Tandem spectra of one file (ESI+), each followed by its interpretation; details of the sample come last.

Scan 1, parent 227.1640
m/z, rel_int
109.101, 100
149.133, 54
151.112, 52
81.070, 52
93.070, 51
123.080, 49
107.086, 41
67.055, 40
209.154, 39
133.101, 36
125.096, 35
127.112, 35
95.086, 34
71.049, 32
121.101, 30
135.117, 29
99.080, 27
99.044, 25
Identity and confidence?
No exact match. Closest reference: FA 18:3;O ([M+H]+ 295.2268), shifted by -68.0626 (-C5H8). Formula C13H22O3, [M+H]+. The link is tentative. Eluted at 4.0 min.
Peak formulas, by exact mass: 67.055 = C5H7+ | 71.049 = C4H7O+ | 81.070 = C6H9+ | 93.070 = C7H9+ | 95.086 = C7H11+ | 99.080 = C6H11O+ | 107.086 = C8H11+ | 109.101 = C8H13+ | 121.101 = C9H13+ | 123.080 = C8H11O+ | 125.096 = C8H13O+ | 133.101 = C10H13+ (C3H10O3 lost) | 135.117 = C10H15+ (C3H8O3 lost) | 149.133 = C11H17+ (C2H6O3 lost) | 151.112 = C10H15O+ (C3H8O2 lost) | 209.154 = C13H21O2+ (H2O lost)

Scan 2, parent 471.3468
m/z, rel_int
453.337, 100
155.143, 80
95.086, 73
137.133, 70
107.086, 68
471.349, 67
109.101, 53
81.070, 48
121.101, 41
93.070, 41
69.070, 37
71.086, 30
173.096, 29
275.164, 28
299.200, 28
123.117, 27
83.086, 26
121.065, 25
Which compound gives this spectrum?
Composition C30H47O4+; not identified further. (p = 1.00). Eluted at 4.1 min.
Peak formulas, by exact mass: 69.070 = C5H9+ | 71.086 = C5H11+ | 81.070 = C6H9+ | 83.086 = C6H11+ | 93.070 = C7H9+ | 95.086 = C7H11+ | 107.086 = C8H11+ | 109.101 = C8H13+ | 121.065 = C8H9O+ | 121.101 = C9H13+ | 123.117 = C9H15+ | 137.133 = C10H17+ | 155.143 = C10H19O+ | 173.096 = C12H13O+ | 275.164 = C17H23O3+ | 299.200 = C20H27O2+ | 453.337 = C30H45O3+ (H2O lost) | 471.349 = precursor

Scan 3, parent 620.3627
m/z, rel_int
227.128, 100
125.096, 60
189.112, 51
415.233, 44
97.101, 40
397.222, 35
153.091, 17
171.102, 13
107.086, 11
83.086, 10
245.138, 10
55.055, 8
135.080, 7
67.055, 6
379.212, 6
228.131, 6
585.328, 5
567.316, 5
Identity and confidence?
Best ion formula, uncertain: C30H54NO12+. Eluted at 3.8 min.
Peak formulas, by exact mass: 55.055 = C4H7+ | 67.055 = C5H7+ | 83.086 = C6H11+ | 97.101 = C7H13+ | 107.086 = C8H11+ | 125.096 = C8H13O+ | 135.080 = C9H11O+ | 153.091 = C9H13O2+ | 171.102 = C9H15O3+ | 189.112 = C9H17O4+ | 227.128 = C12H19O4+ | 245.138 = C12H21O5+ | 397.222 = C21H33O7+ | 415.233 = C21H35O8+ | 567.316 = C30H47O10+ (2 H2O + NH3 lost) | 585.328 = C30H49O11+ (H2O + NH3 lost)

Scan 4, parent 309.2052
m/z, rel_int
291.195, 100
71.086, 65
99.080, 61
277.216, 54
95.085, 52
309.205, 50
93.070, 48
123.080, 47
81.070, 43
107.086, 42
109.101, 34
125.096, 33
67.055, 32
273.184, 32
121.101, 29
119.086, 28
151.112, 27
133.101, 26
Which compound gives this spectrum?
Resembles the [M+H]+ spectrum of FA 18:3;O (m/z 295.2268); the precursor differs by +O -H2. That gives C18H28O4 ([M+H]+). Reads as CH2 oxidized to a carbonyl. Treat the relationship as a lead only. Eluted at 3.9 min.
Peak formulas, by exact mass: 67.055 = C5H7+ | 71.086 = C5H11+ | 81.070 = C6H9+ | 93.070 = C7H9+ | 95.085 = C7H11+ | 99.080 = C6H11O+ | 107.086 = C8H11+ | 109.101 = C8H13+ | 119.086 = C9H11+ | 121.101 = C9H13+ | 123.080 = C8H11O+ | 125.096 = C8H13O+ | 133.101 = C10H13+ | 151.112 = C10H15O+ | 291.195 = C18H27O3+ (H2O lost) | 309.205 = precursor

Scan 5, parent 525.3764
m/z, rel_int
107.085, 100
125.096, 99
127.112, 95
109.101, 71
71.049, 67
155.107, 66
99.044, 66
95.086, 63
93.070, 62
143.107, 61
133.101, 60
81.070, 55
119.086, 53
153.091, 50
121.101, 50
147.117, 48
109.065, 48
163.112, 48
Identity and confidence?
Likely formula C30H52O7 ([M+H]+, ion C30H53O7+). Likely class: Prenol lipids. (p = 0.91). Eluted at 4.0 min.
Peak formulas, by exact mass: 71.049 = C4H7O+ | 81.070 = C6H9+ | 93.070 = C7H9+ | 95.086 = C7H11+ | 99.044 = C5H7O2+ | 107.085 = C8H11+ | 109.065 = C7H9O+ | 109.101 = C8H13+ | 119.086 = C9H11+ | 121.101 = C9H13+ | 125.096 = C8H13O+ | 127.112 = C8H15O+ | 133.101 = C10H13+ | 143.107 = C8H15O2+ | 147.117 = C11H15+ | 153.091 = C9H13O2+ | 155.107 = C9H15O2+ | 163.112 = C11H15O+

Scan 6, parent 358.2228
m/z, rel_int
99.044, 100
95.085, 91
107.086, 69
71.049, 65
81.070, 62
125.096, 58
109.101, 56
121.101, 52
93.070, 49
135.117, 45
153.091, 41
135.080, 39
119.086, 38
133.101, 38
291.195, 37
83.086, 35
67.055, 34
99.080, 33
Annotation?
Likely formula C18H28O6 ([M+NH4]+, ion C18H32NO6+). (p = 0.92). Eluted at 4.0 min.
Peak formulas, by exact mass: 67.055 = C5H7+ | 71.049 = C4H7O+ | 81.070 = C6H9+ | 83.086 = C6H11+ | 93.070 = C7H9+ | 95.085 = C7H11+ | 99.044 = C5H7O2+ | 99.080 = C6H11O+ | 107.086 = C8H11+ | 109.101 = C8H13+ | 119.086 = C9H11+ | 121.101 = C9H13+ | 125.096 = C8H13O+ | 133.101 = C10H13+ | 135.080 = C9H11O+ | 135.117 = C10H15+ | 153.091 = C9H13O2+

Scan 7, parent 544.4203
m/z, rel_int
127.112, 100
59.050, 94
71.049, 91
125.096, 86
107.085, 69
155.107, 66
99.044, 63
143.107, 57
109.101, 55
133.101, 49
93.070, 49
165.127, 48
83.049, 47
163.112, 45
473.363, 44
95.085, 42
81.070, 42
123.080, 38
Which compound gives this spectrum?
Likely formula C30H54O7 ([M+NH4]+, ion C30H58NO7+). (p = 0.98). Eluted at 3.8 min.
Peak formulas, by exact mass: 59.050 = C3H7O+ | 71.049 = C4H7O+ | 81.070 = C6H9+ | 83.049 = C5H7O+ | 93.070 = C7H9+ | 95.085 = C7H11+ | 99.044 = C5H7O2+ | 107.085 = C8H11+ | 109.101 = C8H13+ | 123.080 = C8H11O+ | 125.096 = C8H13O+ | 127.112 = C8H15O+ | 133.101 = C10H13+ | 143.107 = C8H15O2+ | 155.107 = C9H15O2+ | 163.112 = C11H15O+ | 165.127 = C11H17O+ | 473.363 = C30H49O4+ (H9NO3 lost)

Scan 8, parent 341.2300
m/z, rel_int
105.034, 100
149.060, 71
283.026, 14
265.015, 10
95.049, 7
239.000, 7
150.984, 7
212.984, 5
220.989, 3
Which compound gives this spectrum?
No annotation. Eluted at 4.0 min.

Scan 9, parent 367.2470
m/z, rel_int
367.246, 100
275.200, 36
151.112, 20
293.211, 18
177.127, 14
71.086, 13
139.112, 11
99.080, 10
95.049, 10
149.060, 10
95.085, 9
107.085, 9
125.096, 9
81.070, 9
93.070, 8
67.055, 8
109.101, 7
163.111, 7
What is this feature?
Best ion formula, uncertain: C21H35O5+. (p = 0.85). Eluted at 3.9 min.
Peak formulas, by exact mass: 67.055 = C5H7+ | 71.086 = C5H11+ | 81.070 = C6H9+ | 93.070 = C7H9+ | 95.049 = C6H7O+ | 95.085 = C7H11+ | 99.080 = C6H11O+ | 107.085 = C8H11+ | 109.101 = C8H13+ | 125.096 = C8H13O+ | 139.112 = C9H15O+ | 149.060 = C9H9O2+ | 151.112 = C10H15O+ | 163.111 = C11H15O+ | 177.127 = C12H17O+ | 275.200 = C18H27O2+ (C3H8O3 lost) | 293.211 = C18H29O3+ (C3H6O2 lost) | 367.246 = precursor

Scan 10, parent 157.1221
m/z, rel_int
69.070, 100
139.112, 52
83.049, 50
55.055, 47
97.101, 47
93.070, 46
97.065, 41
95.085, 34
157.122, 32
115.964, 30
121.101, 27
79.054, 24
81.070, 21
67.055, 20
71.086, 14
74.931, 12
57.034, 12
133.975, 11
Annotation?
Composition C9H17O2+; not identified further. (p = 1.00). Eluted at 3.9 min.
Peak formulas, by exact mass: 55.055 = C4H7+ | 57.034 = C3H5O+ | 67.055 = C5H7+ (C4H10O2 lost) | 69.070 = C5H9+ (C4H8O2 lost) | 71.086 = C5H11+ (C4H6O2 lost) | 79.054 = C6H7+ (C3H10O2 lost) | 81.070 = C6H9+ (C3H8O2 lost) | 83.049 = C5H7O+ (C4H10O lost) | 93.070 = C7H9+ (C2H8O2 lost) | 95.085 = C7H11+ (C2H6O2 lost) | 97.065 = C6H9O+ (C3H8O lost) | 97.101 = C7H13+ (C2H4O2 lost) | 121.101 = C9H13+ (2 H2O lost) | 139.112 = C9H15O+ (H2O lost) | 157.122 = precursor

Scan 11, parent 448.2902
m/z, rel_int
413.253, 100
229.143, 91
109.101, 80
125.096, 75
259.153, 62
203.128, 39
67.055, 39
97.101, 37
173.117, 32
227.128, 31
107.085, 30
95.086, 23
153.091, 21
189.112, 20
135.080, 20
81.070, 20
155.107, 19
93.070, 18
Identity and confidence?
Likely formula C22H38O8 ([M+NH4]+, ion C22H42NO8+). (p = 0.99). Eluted at 4.0 min.
Peak formulas, by exact mass: 67.055 = C5H7+ | 81.070 = C6H9+ | 93.070 = C7H9+ | 95.086 = C7H11+ | 97.101 = C7H13+ | 107.085 = C8H11+ | 109.101 = C8H13+ | 125.096 = C8H13O+ | 135.080 = C9H11O+ | 153.091 = C9H13O2+ | 155.107 = C9H15O2+ | 173.117 = C9H17O3+ | 189.112 = C9H17O4+ | 203.128 = C10H19O4+ | 227.128 = C12H19O4+ | 229.143 = C12H21O4+ | 259.153 = C13H23O5+ | 413.253 = C22H37O7+ (H2O + NH3 lost)

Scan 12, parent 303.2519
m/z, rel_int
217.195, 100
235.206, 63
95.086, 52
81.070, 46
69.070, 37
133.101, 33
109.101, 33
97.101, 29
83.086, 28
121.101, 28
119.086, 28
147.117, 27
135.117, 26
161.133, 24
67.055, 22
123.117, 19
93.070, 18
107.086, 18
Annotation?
Level 3: related to the [M+H]+ ion of Nephrosteranic acid, CCCCCCCCCCCC1OC(=O)C(C)C1C(=O)O, with +H4 (+4.0313 Da). That gives C17H34O4 ([M+H]+). Suggests four more hydrogens. The link is tentative. Eluted at 4.1 min.
Peak formulas, by exact mass: 67.055 = C5H7+ | 69.070 = C5H9+ | 81.070 = C6H9+ | 83.086 = C6H11+ | 93.070 = C7H9+ | 95.086 = C7H11+ | 97.101 = C7H13+ | 107.086 = C8H11+ | 109.101 = C8H13+ | 119.086 = C9H11+ | 121.101 = C9H13+ | 123.117 = C9H15+ | 133.101 = C10H13+ | 135.117 = C10H15+ | 147.117 = C11H15+ | 161.133 = C12H17+ | 217.195 = C16H25+ (CH10O4 lost) | 235.206 = C16H27O+ (CH8O3 lost)

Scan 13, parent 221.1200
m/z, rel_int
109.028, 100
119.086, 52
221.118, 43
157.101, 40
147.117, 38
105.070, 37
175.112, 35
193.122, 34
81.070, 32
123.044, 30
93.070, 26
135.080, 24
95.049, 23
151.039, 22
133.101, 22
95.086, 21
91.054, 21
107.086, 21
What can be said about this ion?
Composition C13H17O3+; not identified further. (p = 0.92). Eluted at 3.8 min.
Peak formulas, by exact mass: 81.070 = C6H9+ | 91.054 = C7H7+ | 93.070 = C7H9+ | 95.049 = C6H7O+ | 95.086 = C7H11+ | 105.070 = C8H9+ | 107.086 = C8H11+ | 109.028 = C6H5O2+ | 119.086 = C9H11+ | 123.044 = C7H7O2+ (C6H10O lost) | 133.101 = C10H13+ (C3H4O3 lost) | 135.080 = C9H11O+ (C4H6O2 lost) | 147.117 = C11H15+ (C2H2O3 lost) | 151.039 = C8H7O3+ (C5H10 lost) | 157.101 = C12H13+ (CH2O2 + H2O lost) | 175.112 = C12H15O+ (CH2O2 lost) | 193.122 = C12H17O2+ (CO lost) | 221.118 = precursor

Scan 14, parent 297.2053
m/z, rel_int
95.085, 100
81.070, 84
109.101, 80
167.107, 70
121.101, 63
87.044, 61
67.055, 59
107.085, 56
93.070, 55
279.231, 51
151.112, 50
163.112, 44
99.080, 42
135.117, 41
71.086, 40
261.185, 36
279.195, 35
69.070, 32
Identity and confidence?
Composition C17H29O4+; not identified further. (p = 0.98). Eluted at 3.8 min.
Peak formulas, by exact mass: 67.055 = C5H7+ | 69.070 = C5H9+ | 71.086 = C5H11+ | 81.070 = C6H9+ | 87.044 = C4H7O2+ | 93.070 = C7H9+ | 95.085 = C7H11+ | 99.080 = C6H11O+ | 107.085 = C8H11+ | 109.101 = C8H13+ | 121.101 = C9H13+ | 135.117 = C10H15+ | 151.112 = C10H15O+ | 163.112 = C11H15O+ | 167.107 = C10H15O2+ | 261.185 = C17H25O2+ (2 H2O lost) | 279.195 = C17H27O3+ (H2O lost)

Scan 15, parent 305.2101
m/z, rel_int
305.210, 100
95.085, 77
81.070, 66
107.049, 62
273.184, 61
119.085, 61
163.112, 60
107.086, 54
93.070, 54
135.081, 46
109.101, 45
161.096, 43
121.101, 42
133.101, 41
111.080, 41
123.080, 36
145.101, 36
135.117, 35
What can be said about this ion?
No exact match. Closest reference: FA 18:3;O2 ([M+H-H2O]+ 293.2111), shifted by +12.0000 (+C). That gives C19H29O3+. Treat the relationship as a lead only. Eluted at 3.9 min.
Peak formulas, by exact mass: 81.070 = C6H9+ | 93.070 = C7H9+ | 95.085 = C7H11+ | 107.049 = C7H7O+ | 107.086 = C8H11+ | 109.101 = C8H13+ | 111.080 = C7H11O+ | 119.085 = C9H11+ | 121.101 = C9H13+ | 123.080 = C8H11O+ | 133.101 = C10H13+ | 135.081 = C9H11O+ | 135.117 = C10H15+ | 145.101 = C11H13+ | 161.096 = C11H13O+ | 163.112 = C11H15O+ | 305.210 = precursor

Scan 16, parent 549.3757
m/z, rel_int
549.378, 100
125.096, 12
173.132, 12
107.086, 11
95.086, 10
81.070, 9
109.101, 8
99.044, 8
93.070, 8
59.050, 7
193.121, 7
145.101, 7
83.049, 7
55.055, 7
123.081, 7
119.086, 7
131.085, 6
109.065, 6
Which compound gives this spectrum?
Likely formula C30H54O7 ([M+Na]+, ion C30H54NaO7+). Another ion of the same compound would help confirm this. (p = 0.92). Eluted at 3.8 min.
Peak formulas, by exact mass: 55.055 = C4H7+ | 59.050 = C3H7O+ | 81.070 = C6H9+ | 83.049 = C5H7O+ | 93.070 = C7H9+ | 95.086 = C7H11+ | 99.044 = C5H7O2+ | 107.086 = C8H11+ | 109.065 = C7H9O+ | 109.101 = C8H13+ | 119.086 = C9H11+ | 123.081 = C8H11O+ | 125.096 = C8H13O+ | 131.085 = C10H11+ | 145.101 = C11H13+ | 173.132 = C13H17+ | 193.121 = C10H18NaO2+ | 549.378 = precursor

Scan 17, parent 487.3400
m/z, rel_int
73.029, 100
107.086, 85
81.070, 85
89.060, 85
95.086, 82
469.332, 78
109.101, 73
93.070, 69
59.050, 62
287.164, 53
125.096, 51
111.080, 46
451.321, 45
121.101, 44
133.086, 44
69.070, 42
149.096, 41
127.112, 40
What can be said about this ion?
Composition C30H47O5+; not identified further. (p = 0.99). Eluted at 3.9 min.
Peak formulas, by exact mass: 59.050 = C3H7O+ | 69.070 = C5H9+ | 73.029 = C3H5O2+ | 81.070 = C6H9+ | 93.070 = C7H9+ | 95.086 = C7H11+ | 107.086 = C8H11+ | 109.101 = C8H13+ | 111.080 = C7H11O+ | 121.101 = C9H13+ | 125.096 = C8H13O+ | 127.112 = C8H15O+ | 149.096 = C10H13O+ | 287.164 = C18H23O3+ | 451.321 = C30H43O3+ (2 H2O lost) | 469.332 = C30H45O4+ (H2O lost)

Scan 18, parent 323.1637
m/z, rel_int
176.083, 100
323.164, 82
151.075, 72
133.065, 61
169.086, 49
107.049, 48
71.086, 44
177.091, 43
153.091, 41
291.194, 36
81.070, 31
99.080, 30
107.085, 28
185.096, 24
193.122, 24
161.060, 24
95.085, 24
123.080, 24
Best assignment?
Formula only (level 4): ion C21H23O3+; adduct uncertain. Eluted at 4.0 min.
Peak formulas, by exact mass: 71.086 = C5H11+ | 81.070 = C6H9+ | 95.085 = C7H11+ | 99.080 = C6H11O+ | 107.049 = C7H7O+ | 107.085 = C8H11+ | 123.080 = C8H11O+ | 133.065 = C9H9O+ | 151.075 = C9H11O2+ | 153.091 = C9H13O2+ | 161.060 = C10H9O2+ | 169.086 = C9H13O3+ | 176.083 = C11H12O2+• | 177.091 = C11H13O2+ | 185.096 = C13H13O+ | 193.122 = C12H17O2+ | 323.164 = precursor

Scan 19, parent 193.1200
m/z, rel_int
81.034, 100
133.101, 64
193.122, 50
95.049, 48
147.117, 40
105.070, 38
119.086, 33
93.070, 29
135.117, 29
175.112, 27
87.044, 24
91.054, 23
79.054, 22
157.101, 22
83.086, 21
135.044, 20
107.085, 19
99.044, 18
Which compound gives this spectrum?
Composition C12H17O2+; not identified further. (p = 0.92) May be an in-source fragment of scan 13. Eluted at 3.8 min.
Peak formulas, by exact mass: 79.054 = C6H7+ | 81.034 = C5H5O+ | 83.086 = C6H11+ | 87.044 = C4H7O2+ | 91.054 = C7H7+ | 93.070 = C7H9+ | 95.049 = C6H7O+ (C6H10O lost) | 99.044 = C5H7O2+ (C7H10 lost) | 105.070 = C8H9+ (C4H8O2 lost) | 107.085 = C8H11+ (C4H6O2 lost) | 119.086 = C9H11+ (C3H6O2 lost) | 133.101 = C10H13+ (C2H4O2 lost) | 135.044 = C8H7O2+ (C4H10 lost) | 135.117 = C10H15+ (C2H2O2 lost) | 147.117 = C11H15+ (CH2O2 lost) | 157.101 = C12H13+ (2 H2O lost) | 175.112 = C12H15O+ (H2O lost) | 193.122 = precursor

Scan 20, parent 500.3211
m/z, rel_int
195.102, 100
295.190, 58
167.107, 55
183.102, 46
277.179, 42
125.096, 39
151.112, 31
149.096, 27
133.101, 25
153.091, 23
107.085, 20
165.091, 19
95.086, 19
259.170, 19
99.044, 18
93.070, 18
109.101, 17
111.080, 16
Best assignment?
Likely formula C26H42O8 ([M+NH4]+, ion C26H46NO8+). (p = 0.95). Eluted at 3.8 min.
Peak formulas, by exact mass: 93.070 = C7H9+ | 95.086 = C7H11+ | 99.044 = C5H7O2+ | 107.085 = C8H11+ | 109.101 = C8H13+ | 111.080 = C7H11O+ | 125.096 = C8H13O+ | 133.101 = C10H13+ | 149.096 = C10H13O+ | 151.112 = C10H15O+ | 153.091 = C9H13O2+ | 165.091 = C10H13O2+ | 167.107 = C10H15O2+ | 183.102 = C10H15O3+ | 195.102 = C11H15O3+ | 259.170 = C17H23O2+ | 277.179 = C17H25O3+ | 295.190 = C17H27O4+

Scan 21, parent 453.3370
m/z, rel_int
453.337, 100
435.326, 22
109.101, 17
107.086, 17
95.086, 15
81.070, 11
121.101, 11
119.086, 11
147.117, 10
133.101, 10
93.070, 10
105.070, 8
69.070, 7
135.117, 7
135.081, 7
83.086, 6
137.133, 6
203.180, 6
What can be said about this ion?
Composition C30H45O3+; not identified further. (p = 1.00). Eluted at 4.1 min.
Peak formulas, by exact mass: 69.070 = C5H9+ | 81.070 = C6H9+ | 83.086 = C6H11+ | 93.070 = C7H9+ | 95.086 = C7H11+ | 105.070 = C8H9+ | 107.086 = C8H11+ | 109.101 = C8H13+ | 119.086 = C9H11+ | 121.101 = C9H13+ | 133.101 = C10H13+ | 135.081 = C9H11O+ | 135.117 = C10H15+ | 137.133 = C10H17+ | 147.117 = C11H15+ | 203.180 = C15H23+ | 435.326 = C30H43O2+ (H2O lost) | 453.337 = precursor

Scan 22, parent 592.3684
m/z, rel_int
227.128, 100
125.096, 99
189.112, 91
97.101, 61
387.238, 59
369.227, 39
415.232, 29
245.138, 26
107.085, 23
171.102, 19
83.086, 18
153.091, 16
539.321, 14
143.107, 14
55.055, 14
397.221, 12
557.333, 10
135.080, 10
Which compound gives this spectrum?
Likely formula C29H50O11 ([M+NH4]+, ion C29H54NO11+). (p = 1.00). Eluted at 3.8 min.
Peak formulas, by exact mass: 55.055 = C4H7+ | 83.086 = C6H11+ | 97.101 = C7H13+ | 107.085 = C8H11+ | 125.096 = C8H13O+ | 135.080 = C9H11O+ | 143.107 = C8H15O2+ | 153.091 = C9H13O2+ | 171.102 = C9H15O3+ | 189.112 = C9H17O4+ | 227.128 = C12H19O4+ | 245.138 = C12H21O5+ | 369.227 = C20H33O6+ | 387.238 = C20H35O7+ | 415.232 = C21H35O8+ | 539.321 = C29H47O9+ (2 H2O + NH3 lost) | 557.333 = C29H49O10+ (H2O + NH3 lost)

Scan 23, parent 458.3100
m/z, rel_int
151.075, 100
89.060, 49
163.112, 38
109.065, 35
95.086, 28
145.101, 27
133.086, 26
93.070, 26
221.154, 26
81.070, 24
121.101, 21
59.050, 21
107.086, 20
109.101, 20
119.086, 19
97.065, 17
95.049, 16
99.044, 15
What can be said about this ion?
Likely formula C24H40O7 ([M+NH4]+, ion C24H44NO7+). (p = 0.96). Eluted at 4.0 min.
Peak formulas, by exact mass: 59.050 = C3H7O+ | 81.070 = C6H9+ | 93.070 = C7H9+ | 95.049 = C6H7O+ | 95.086 = C7H11+ | 97.065 = C6H9O+ | 99.044 = C5H7O2+ | 107.086 = C8H11+ | 109.065 = C7H9O+ | 109.101 = C8H13+ | 119.086 = C9H11+ | 121.101 = C9H13+ | 145.101 = C11H13+ | 151.075 = C9H11O2+ | 163.112 = C11H15O+ | 221.154 = C14H21O2+

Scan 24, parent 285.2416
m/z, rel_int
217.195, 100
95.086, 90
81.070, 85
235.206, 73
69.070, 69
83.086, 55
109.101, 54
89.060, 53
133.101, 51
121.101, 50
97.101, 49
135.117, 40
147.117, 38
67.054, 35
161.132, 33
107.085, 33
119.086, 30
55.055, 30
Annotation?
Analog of Methyl 12-hydroxyoctadecanoate (CCCCCCC(O)CCCCCCCCCCC(=O)OC); mass difference -30.0470, -C2H6. Formula C17H32O3, [M+H]+. The scaffold is a hypothesis. Eluted at 3.9 min.
Peak formulas, by exact mass: 55.055 = C4H7+ | 67.054 = C5H7+ | 69.070 = C5H9+ | 81.070 = C6H9+ | 83.086 = C6H11+ | 95.086 = C7H11+ | 97.101 = C7H13+ | 107.085 = C8H11+ | 109.101 = C8H13+ | 119.086 = C9H11+ | 121.101 = C9H13+ | 133.101 = C10H13+ | 135.117 = C10H15+ | 147.117 = C11H15+ | 217.195 = C16H25+ (CH8O3 lost) | 235.206 = C16H27O+ (CH6O2 lost)

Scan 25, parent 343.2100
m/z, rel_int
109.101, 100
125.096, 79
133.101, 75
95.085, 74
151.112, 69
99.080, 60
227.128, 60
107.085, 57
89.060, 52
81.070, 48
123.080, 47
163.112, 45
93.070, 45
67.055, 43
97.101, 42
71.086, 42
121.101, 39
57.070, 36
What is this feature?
Likely formula C18H30O6 ([M+H]+, ion C18H31O6+). (p = 0.91). Eluted at 4.0 min.
Peak formulas, by exact mass: 57.070 = C4H9+ | 67.055 = C5H7+ | 71.086 = C5H11+ | 81.070 = C6H9+ | 89.060 = C4H9O2+ | 93.070 = C7H9+ | 95.085 = C7H11+ | 97.101 = C7H13+ | 99.080 = C6H11O+ | 107.085 = C8H11+ | 109.101 = C8H13+ | 121.101 = C9H13+ | 123.080 = C8H11O+ | 125.096 = C8H13O+ | 133.101 = C10H13+ | 151.112 = C10H15O+ | 163.112 = C11H15O+ | 227.128 = C12H19O4+

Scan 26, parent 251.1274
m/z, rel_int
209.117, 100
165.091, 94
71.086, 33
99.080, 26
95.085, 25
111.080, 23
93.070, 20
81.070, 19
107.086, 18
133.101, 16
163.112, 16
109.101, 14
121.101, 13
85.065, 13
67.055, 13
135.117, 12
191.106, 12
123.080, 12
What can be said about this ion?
Composition C14H19O4+; not identified further. (p = 0.99). Eluted at 3.8 min.
Peak formulas, by exact mass: 67.055 = C5H7+ | 71.086 = C5H11+ | 81.070 = C6H9+ | 85.065 = C5H9O+ | 93.070 = C7H9+ | 95.085 = C7H11+ | 99.080 = C6H11O+ | 107.086 = C8H11+ | 109.101 = C8H13+ | 111.080 = C7H11O+ | 121.101 = C9H13+ | 123.080 = C8H11O+ | 133.101 = C10H13+ | 135.117 = C10H15+ | 163.112 = C11H15O+ (C3H4O3 lost) | 165.091 = C10H13O2+ (C4H6O2 lost) | 191.106 = C12H15O2+ (C2H4O2 lost) | 209.117 = C12H17O3+ (C2H2O lost)
Ranked candidates for C14H18O4 [M+H]+: C=C(C)C(=O)OC1CC2CC1(C)C1CC(=O)OC21, p=7% | C=C(C)C(=O)OC1CC2(C)CC1C1CC(=O)OC12, p=6% | C=C(C)C(=O)OC1C2CC3(C)C1OC(=O)C3C2C, p=4% | C=C(C)C(=O)OC1CC2(C)CC1C1C(=O)OCC12, p=3% | C=C(C)C(=O)OC1C2OC3C1OC1(C)CCC2C31, p=3% | something else, p=77%

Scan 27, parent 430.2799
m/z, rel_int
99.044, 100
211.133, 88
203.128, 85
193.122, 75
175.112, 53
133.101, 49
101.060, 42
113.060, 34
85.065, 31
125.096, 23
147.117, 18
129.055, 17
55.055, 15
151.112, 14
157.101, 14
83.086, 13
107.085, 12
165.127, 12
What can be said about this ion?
Likely formula C22H36O7 ([M+NH4]+, ion C22H40NO7+). (p = 0.95). Eluted at 4.0 min.
Peak formulas, by exact mass: 55.055 = C4H7+ | 83.086 = C6H11+ | 85.065 = C5H9O+ | 99.044 = C5H7O2+ | 101.060 = C5H9O2+ | 107.085 = C8H11+ | 113.060 = C6H9O2+ | 125.096 = C8H13O+ | 129.055 = C6H9O3+ | 133.101 = C10H13+ | 147.117 = C11H15+ | 151.112 = C10H15O+ | 157.101 = C12H13+ | 165.127 = C11H17O+ | 175.112 = C12H15O+ | 193.122 = C12H17O2+ | 203.128 = C10H19O4+ | 211.133 = C12H19O3+

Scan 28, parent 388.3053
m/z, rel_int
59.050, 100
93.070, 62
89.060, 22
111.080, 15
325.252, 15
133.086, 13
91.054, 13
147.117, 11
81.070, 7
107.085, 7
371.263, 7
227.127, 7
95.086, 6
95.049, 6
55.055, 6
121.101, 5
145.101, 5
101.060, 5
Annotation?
Likely formula C21H38O5 ([M+NH4]+, ion C21H42NO5+). (p = 0.91). Eluted at 3.8 min.
Peak formulas, by exact mass: 55.055 = C4H7+ | 59.050 = C3H7O+ | 81.070 = C6H9+ | 91.054 = C7H7+ | 93.070 = C7H9+ | 95.049 = C6H7O+ | 95.086 = C7H11+ | 101.060 = C5H9O2+ | 107.085 = C8H11+ | 111.080 = C7H11O+ | 121.101 = C9H13+ | 145.101 = C11H13+ | 147.117 = C11H15+

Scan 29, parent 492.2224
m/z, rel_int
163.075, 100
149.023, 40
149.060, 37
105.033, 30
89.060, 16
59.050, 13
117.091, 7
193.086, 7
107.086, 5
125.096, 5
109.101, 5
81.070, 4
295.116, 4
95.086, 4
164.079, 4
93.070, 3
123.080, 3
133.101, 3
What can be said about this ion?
Likely formula C25H30O9 ([M+NH4]+, ion C25H34NO9+). (p = 0.93). Eluted at 3.8 min.
Peak formulas, by exact mass: 59.050 = C3H7O+ | 81.070 = C6H9+ | 89.060 = C4H9O2+ | 105.033 = C7H5O+ | 107.086 = C8H11+ | 109.101 = C8H13+ | 117.091 = C6H13O2+ | 125.096 = C8H13O+ | 149.023 = C8H5O3+ | 149.060 = C9H9O2+ | 163.075 = C10H11O2+ | 193.086 = C11H13O3+

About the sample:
Source given for the study: environmental samples
Acquired on: Q Exactive
Preparation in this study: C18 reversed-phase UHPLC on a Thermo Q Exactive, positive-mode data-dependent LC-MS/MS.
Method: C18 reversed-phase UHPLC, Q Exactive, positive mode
Study: EMP 500 Metabolomics
